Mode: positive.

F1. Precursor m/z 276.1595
[174.0922,1%] C11H12NO+, [212.1654,1%], [214.1223,2%] C14H16NO+ loss of C2H6O2, [216.1388,2%] C14H18NO+ loss of C2H4O2, [230.1542,14%] C15H20NO+ loss of CH2O2, [231.1419,1%], [231.1578,1%], [240.1385,1%] C16H18NO+ loss of 2 H2O, [241.1431,1%], [258.1194,1%], [258.1499,16%] C16H20NO2+ loss of H2O, [258.1861,3%], [259.1540,1%], [276.1606,100%] precursor.
ID: The ion is C16H22NO3+. RT = 166 s

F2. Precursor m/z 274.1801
[200.1437,1%] C14H18N+ loss of C3H6O2, [214.0869,1%], [214.1234,1%] C14H16NO+ loss of C3H8O, [214.1587,1%] C15H20N+ loss of C2H4O2, [228.1028,1%], [228.1392,2%] C15H18NO+ loss of C2H6O, [228.1749,3%] C16H22N+ loss of CH2O2, [256.0972,2%], [256.1336,2%], [256.1699,9%] C17H22NO+ loss of H2O, [257.1691,1%], [274.1804,100%] precursor.
ID: The ion is C17H24NO2+. RT = 144 s

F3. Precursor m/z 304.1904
[241.1237,1%] C16H17O2+ loss of C2H9NO, [244.1332,1%] C15H18NO2+ loss of C3H8O, [244.1691,1%] C16H22NO+ loss of C2H4O2, [258.1490,3%] C16H20NO2+ loss of C2H6O, [258.1855,5%] C17H24NO+ loss of CH2O2, [259.1364,1%], [286.1128,1%], [286.1443,5%], [286.1800,14%] C18H24NO2+ loss of H2O, [287.1829,2%], [304.1904,100%] precursor.
ID: The ion is C18H26NO3+. RT = 151 s

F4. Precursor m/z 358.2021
[294.1508,1%] C19H20NO2+ loss of C2H8O2, [298.1800,1%] C19H24NO2+ loss of C2H4O2, [312.1253,1%], [312.1602,1%] C19H22NO3+ loss of C2H6O, [312.1957,6%] C20H26NO2+ loss of CH2O2, [326.1401,1%], [339.1740,1%], [340.1168,2%], [340.1551,3%], [340.1918,11%] C21H26NO3+ loss of H2O, [341.1903,3%], [358.2022,100%] precursor.
ID: The ion is C21H28NO4+. RT = 138 s

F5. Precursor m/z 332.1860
[268.1693,2%] C18H22NO+ loss of CH2O2 + H2O, [272.1641,2%] C17H22NO2+ loss of C2H4O2, [286.1441,2%] C17H20NO3+ loss of C2H6O, [286.1803,9%] C18H24NO2+ loss of CH2O2, [287.1776,2%], [313.1586,2%], [314.1391,3%], [314.1746,32%] C19H24NO3+ loss of H2O, [314.2096,2%], [315.1761,4%], [332.1858,100%] precursor.
ID: The ion is C19H26NO4+. RT = 142 s

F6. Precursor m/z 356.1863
[292.1339,2%] C19H18NO2+ loss of C2H8O2, [296.1293,3%] C18H18NO3+ loss of C3H8O, [296.1639,3%] C19H22NO2+ loss of C2H4O2, [310.1075,3%], [310.1436,7%] C19H20NO3+ loss of C2H6O, [310.1798,9%] C20H24NO2+ loss of CH2O2, [320.1292,1%], [324.1238,2%], [324.1591,4%] C20H22NO3+ loss of CH4O, [337.1596,3%], [337.1985,1%], [338.1051,1%], [338.1381,15%], [338.1754,27%] C21H24NO3+ loss of H2O, [338.2115,3%], [339.1773,2%], [356.1857,100%] precursor.
ID: The ion is C21H26NO4+. RT = 157 s

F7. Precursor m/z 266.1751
[56.9653,2%], [84.9599,1%], [147.1170,2%] C11H15+, [161.0967,1%] C11H13O+, [161.1329,2%] C12H17+, [175.1121,3%] C12H15O+ loss of C3H9NO2, [175.1488,2%] C13H19+ loss of C2H5NO3, [176.1156,1%], [189.1275,1%] C13H17O+ loss of C2H7NO2, [203.1435,2%] C14H19O+ loss of CH5NO2, [219.1387,1%] C14H19O2+ loss of CH5NO, [220.1701,6%] C14H22NO+ loss of CH2O2, [243.0553,1%], [248.1070,2%], [248.1647,11%] C15H22NO2+ loss of H2O, [258.1016,1%], [261.0650,2%], [266.1755,100%] precursor.
ID: The ion is C15H24NO3+. RT = 150 s

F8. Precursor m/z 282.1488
[209.1199,1%], [222.1279,1%] C16H16N+ loss of C2H4O2, [223.1369,1%], [236.1440,2%] C17H18N+ loss of CH2O2, [237.0943,1%], [264.1021,4%], [264.1381,15%] C18H18NO+ loss of H2O, [264.1582,1%], [265.1379,2%], [267.1243,1%], [282.1486,100%] precursor.
ID: The ion is C18H20NO2+. RT = 142 s

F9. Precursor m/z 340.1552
[264.1017,2%] C17H14NO2+ loss of C3H8O2, [280.0992,2%], [280.1335,5%] C18H18NO2+ loss of C2H4O2, [280.1683,2%], [294.1141,4%] C18H16NO3+ loss of C2H6O, [294.1489,16%] C19H20NO2+ loss of CH2O2, [294.1851,5%], [295.1405,4%], [308.1272,3%] C19H18NO3+ loss of CH4O, [321.1631,1%], [322.1073,7%], [322.1443,23%] C20H20NO3+ loss of H2O, [322.1805,17%], [323.1480,4%], [323.1781,4%], [340.1546,100%] precursor.
ID: The ion is C20H22NO4+. RT = 163 s

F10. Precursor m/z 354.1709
[59.0497,9%] C3H7O+, [117.0911,4%] C6H13O2+, [175.1331,1%], [294.1485,3%] C19H20NO2+ loss of C2H4O2, [308.1277,2%] C19H18NO3+ loss of C2H6O, [308.1642,7%] C20H22NO2+ loss of CH2O2, [309.1656,1%], [309.2270,2%], [322.1418,2%], [335.1422,1%], [335.1821,1%], [336.0862,1%], [336.1222,4%], [336.1596,20%] C21H22NO3+ loss of H2O, [336.1944,2%], [337.1615,3%], [354.1701,100%] precursor.
ID: The ion is C21H24NO4+. RT = 146 s

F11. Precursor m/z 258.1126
[56.9654,1%], [111.0805,4%] C7H11O+, [113.0599,9%] C6H9O2+, [123.1172,2%], [177.1279,1%], [184.0761,1%] C12H10NO+ loss of C3H6O2, [195.1385,3%], [198.0918,2%] C13H12NO+ loss of C2H4O2, [212.1072,17%] C14H14NO+ loss of CH2O2, [213.1298,3%], [216.1021,1%] C13H14NO2+ loss of C2H2O, [223.1330,3%], [240.0658,2%], [240.1018,12%] C15H14NO2+ loss of H2O, [240.1381,1%], [241.1234,3%], [241.1445,2%], [258.1129,100%] precursor.
ID: The ion is C15H16NO3+. RT = 160 s

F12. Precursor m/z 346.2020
[282.1854,1%] C19H24NO+ loss of CH2O2 + H2O, [286.1799,1%] C18H24NO2+ loss of C2H4O2, [299.1791,1%], [300.1598,1%] C18H22NO3+ loss of C2H6O, [300.1953,5%] C19H26NO2+ loss of CH2O2, [301.1930,1%], [327.1729,2%], [328.1552,2%], [328.1909,21%] C20H26NO3+ loss of H2O, [329.1898,5%], [346.2023,100%] precursor.
ID: The ion is C20H28NO4+. RT = 137 s

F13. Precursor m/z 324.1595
[74.0967,1%] C4H12N+, [255.0534,1%], [264.1039,1%] C17H14NO2+ loss of C3H8O, [264.1385,2%] C18H18NO+ loss of C2H4O2, [273.0646,1%], [278.1178,1%] C18H16NO2+ loss of C2H6O, [278.1539,2%] C19H20NO+ loss of CH2O2, [306.0767,1%], [306.1124,5%], [306.1488,12%] C20H20NO2+ loss of H2O, [307.1100,2%], [307.1507,1%], [324.1598,100%] precursor.
ID: The ion is C20H22NO3+. RT = 130 s

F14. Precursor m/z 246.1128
[56.9656,4%], [124.0876,4%], [173.0973,3%] C12H13O+ loss of C2H3NO2, [186.0921,6%] C12H12NO+ loss of C2H4O2, [187.1124,3%] C13H15O+ loss of CHNO2, [200.1073,51%] C13H14NO+ loss of CH2O2, [201.1122,4%], [218.1172,6%] C13H16NO2+ loss of CO, [228.1021,47%] C14H14NO2+ loss of H2O, [229.1063,5%], [246.1136,100%] precursor.
ID: The ion is C14H16NO3+. RT = 159 s

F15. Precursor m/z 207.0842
[84.9599,19%], [102.9703,5%], [125.9866,4%], [129.0703,3%] C10H9+ loss of C2H6OS, [143.9970,10%], [145.1015,3%] C11H13+ loss of CH2OS, [147.0265,7%] C9H7S+ loss of C3H8O, [148.0343,5%] C9H8S+•, [156.0935,4%], [157.1014,6%] C12H13+ loss of H2OS, [161.0422,51%] C10H9S+ loss of C2H6O, [162.0457,2%], [165.0374,3%] C9H9OS+ loss of C3H6, [179.0531,6%] C10H11OS+ loss of C2H4, [189.0734,17%] C12H13S+ loss of H2O, [189.1280,2%], [207.0841,100%] precursor.
ID: The ion is C12H15OS+. RT = 162 s

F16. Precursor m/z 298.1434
[224.1075,1%] C15H14NO+ loss of C3H6O2, [225.1151,1%], [236.1075,1%] C16H14NO+ loss of C2H6O2, [238.1228,4%] C16H16NO+ loss of C2H4O2, [252.1015,1%] C16H14NO2+ loss of C2H6O, [252.1378,6%] C17H18NO+ loss of CH2O2, [252.1785,2%], [279.1526,1%], [280.0970,4%], [280.1330,19%] C18H18NO2+ loss of H2O, [280.1688,5%], [281.1381,3%], [298.1433,100%] precursor.
ID: The ion is C18H20NO3+. RT = 148 s

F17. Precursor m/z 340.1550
[58.0418,4%], [73.0288,14%] C3H5O2+, [80.0547,9%], [87.0442,4%] C4H7O2+, [89.0599,47%], [90.0633,2%], [102.0677,7%], [124.0810,3%], [133.0861,19%], [177.1123,4%], [280.1340,3%] C18H18NO2+ loss of C2H4O2, [294.1477,6%] C19H20NO2+ loss of CH2O2, [322.1442,21%] C20H20NO3+ loss of H2O, [323.1433,4%], [340.1559,100%] precursor.
ID: Tentative composition C20H22NO4+. RT = 133 s

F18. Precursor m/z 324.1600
[123.1171,1%] C9H15+, [250.1212,1%], [264.1021,1%] C17H14NO2+ loss of C3H8O, [264.1393,2%] C18H18NO+ loss of C2H4O2, [278.0833,1%], [278.1183,2%] C18H16NO2+ loss of C2H6O, [278.1542,3%] C19H20NO+ loss of CH2O2, [279.1045,1%], [289.1434,1%], [292.0972,1%], [306.0756,2%], [306.1128,5%], [306.1490,11%] C20H20NO2+ loss of H2O, [307.1512,2%], [324.1601,100%] precursor.
ID: The ion is C20H22NO3+. RT = 153 s

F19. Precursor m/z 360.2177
[314.1758,2%] C19H24NO3+ loss of C2H6O, [314.2114,8%] C20H28NO2+ loss of CH2O2, [315.2101,1%], [341.1922,3%], [342.1145,2%], [342.1708,2%], [342.2071,25%] C21H28NO3+ loss of H2O, [343.2058,6%], [360.2178,100%] precursor.
ID: The ion is C21H30NO4+. RT = 150 s

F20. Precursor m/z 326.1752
[250.0869,1%], [252.1388,1%] C17H18NO+ loss of C3H6O2, [253.1461,1%], [266.1196,2%], [266.1540,2%] C18H20NO+ loss of C2H4O2, [280.0987,1%], [280.1336,7%] C18H18NO2+ loss of C2H6O, [280.1696,6%] C19H22NO+ loss of CH2O2, [294.1122,1%], [307.1806,1%], [308.0916,3%], [308.1277,11%], [308.1643,17%] C20H22NO2+ loss of H2O, [309.1678,2%], [326.1751,100%] precursor.
ID: The ion is C20H24NO3+. RT = 164 s

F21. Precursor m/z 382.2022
[318.1495,1%] C21H20NO2+ loss of C2H8O2, [322.1447,1%] C20H20NO3+ loss of C3H8O, [322.1799,2%] C21H24NO2+ loss of C2H4O2, [336.0873,1%], [336.1232,1%], [336.1602,3%] C21H22NO3+ loss of C2H6O, [336.1959,6%] C22H26NO2+ loss of CH2O2, [337.1946,1%], [363.1759,2%], [364.1173,3%], [364.1547,7%], [364.1917,17%] C23H26NO3+ loss of H2O, [365.1935,4%], [382.2017,100%] precursor.
ID: The ion is C23H28NO4+. RT = 154 s

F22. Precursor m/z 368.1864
[59.0497,1%] C3H7O+, [89.0600,3%], [133.0862,1%], [308.1271,3%] C19H18NO3+ loss of C3H8O, [308.1650,2%] C20H22NO2+ loss of C2H4O2, [322.1442,5%] C20H20NO3+ loss of C2H6O, [322.1807,9%] C21H24NO2+ loss of CH2O2, [322.2178,2%], [332.1295,1%], [336.1602,4%] C21H22NO3+ loss of CH4O, [349.1586,2%], [349.1988,2%], [350.1035,3%], [350.1386,10%], [350.1761,23%] C22H24NO3+ loss of H2O, [350.2105,2%], [351.1765,4%], [368.1864,100%] precursor.
ID: The ion is C22H26NO4+. RT = 160 s

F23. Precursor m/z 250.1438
[147.0809,1%] C10H11O+, [148.0765,1%] C9H10NO+, [161.0970,1%] C11H13O+ loss of C3H7NO2, [162.0913,2%] C10H12NO+ loss of C4H8O2, [175.1126,2%] C12H15O+ loss of C2H5NO2, [188.1070,4%] C12H14NO+ loss of C2H6O2, [190.1225,2%] C12H16NO+ loss of C2H4O2, [201.1271,2%], [203.1269,1%], [204.1389,12%] C13H18NO+ loss of CH2O2, [204.1754,1%], [205.1424,1%], [214.1227,2%] C14H16NO+ loss of 2 H2O, [232.0787,1%], [232.1335,18%] C14H18NO2+ loss of H2O, [232.1690,6%], [233.1375,2%], [250.1450,100%] precursor.
ID: The ion is C14H20NO3+. RT = 145 s

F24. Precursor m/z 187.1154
[55.9350,2%], [57.0704,2%] C4H9+, [62.9904,6%] CH3OS+, [67.0546,2%] C5H7+, [69.0703,8%] C5H9+, [77.0059,11%] C2H5OS+, [81.0702,19%] C6H9+, [83.0858,3%] C6H11+, [88.0218,2%], [91.0213,5%] C3H7OS+ loss of C7H12, [95.0857,16%] C7H11+ loss of C3H8OS, [105.0371,2%] C4H9OS+ loss of C6H10, [111.1169,6%] C8H15+ loss of C2H4OS, [125.1326,3%] C9H17+ loss of CH2OS, [135.1168,1%] C10H15+ loss of H4OS, [137.1327,20%] C10H17+ loss of H2OS, [138.1361,1%], [187.1153,100%] precursor.
ID: The ion is C10H19OS+. RT = 164 s

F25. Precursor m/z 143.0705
[55.0548,41%] C4H7+ loss of C3H4O3, [56.9653,12%], [70.0129,16%], [73.0652,33%] C4H9O+ loss of C3H2O2, [79.0182,100%] C5H3O+ loss of C2H8O2, [83.0494,33%] C5H7O+ loss of C2H4O2, [84.9599,36%], [88.0233,55%], [97.0650,9%] C6H9O+ loss of CH2O2, [102.9704,8%], [111.0443,20%] C6H7O2+ loss of CH4O, [115.0756,21%] C6H11O2+ loss of CO, [120.0238,4%], [129.0548,11%] C6H9O3+ loss of CH2.
ID: The ion is C7H11O3+. RT = 153 s.
Chance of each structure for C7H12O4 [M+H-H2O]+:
  0.19 Methyl hexanedioate, COC(=O)CCCCC(=O)O
  0.03 pimelic acid, O=C(O)CCCCCC(=O)O
  0.78 something else

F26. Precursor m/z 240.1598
[95.0858,4%] C7H11+, [109.1013,7%] C8H13+, [123.0807,4%] C8H11O+, [180.1383,9%] C11H18NO+ loss of C2H4O2, [193.1225,5%] C12H17O2+ loss of CH5NO, [194.1542,36%] C12H20NO+ loss of CH2O2, [222.1492,100%] C13H20NO2+ loss of H2O, [223.0395,7%], [223.1528,6%], [240.1597,48%] precursor.
ID: Ion C13H22NO3+, likely [M+H]+ of C13H21NO3; structure open. RT = 167 s

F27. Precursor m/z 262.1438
[148.0758,1%] C9H10NO+, [160.0759,1%] C10H10NO+, [174.0921,1%] C11H12NO+ loss of C4H8O2, [188.1074,1%] C12H14NO+ loss of C3H6O2, [200.1071,2%] C13H14NO+ loss of C2H6O2, [202.1229,2%] C13H16NO+ loss of C2H4O2, [216.1388,18%] C14H18NO+ loss of CH2O2, [216.1745,1%], [217.1422,1%], [244.1336,20%] C15H18NO2+ loss of H2O, [244.1703,5%], [245.1374,1%], [262.1443,100%] precursor.
ID: Ion C15H20NO3+, likely [M+H]+ of C15H19NO3; structure open. RT = 154 s

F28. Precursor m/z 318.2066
[227.1438,1%] C16H19O+ loss of C3H9NO2, [255.1381,2%] C17H19O2+ loss of C2H9NO, [258.1483,1%] C16H20NO2+ loss of C3H8O, [258.1849,1%] C17H24NO+ loss of C2H4O2, [272.1301,1%], [272.1649,4%] C17H22NO2+ loss of C2H6O, [272.2004,8%] C18H26NO+ loss of CH2O2, [273.1497,2%] C17H21O3+ loss of C2H7N, [275.1757,1%], [278.1753,1%] C16H24NO3+ loss of C3H4, [283.1315,1%], [300.1367,2%], [300.1592,9%], [300.1953,14%] C19H26NO2+ loss of H2O, [301.1424,2%], [303.1244,1%], [318.2061,100%] precursor.
ID: The ion is C19H28NO3+. RT = 160 s

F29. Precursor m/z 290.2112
[244.2061,3%] C17H26N+ loss of CH2O2, [272.1689,3%], [272.2009,71%] C18H26NO+ loss of H2O, [273.2043,7%], [290.2113,100%] precursor.
ID: Ion C18H28NO2+, likely [M+H]+ of C18H27NO2; structure open. RT = 152 s

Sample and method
Source given for the study: environmental samples
Instrument: Q Exactive
Preparation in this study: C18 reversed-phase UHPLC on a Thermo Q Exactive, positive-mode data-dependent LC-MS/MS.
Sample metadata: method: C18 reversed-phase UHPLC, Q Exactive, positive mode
Data set: EMP 500 Metabolomics
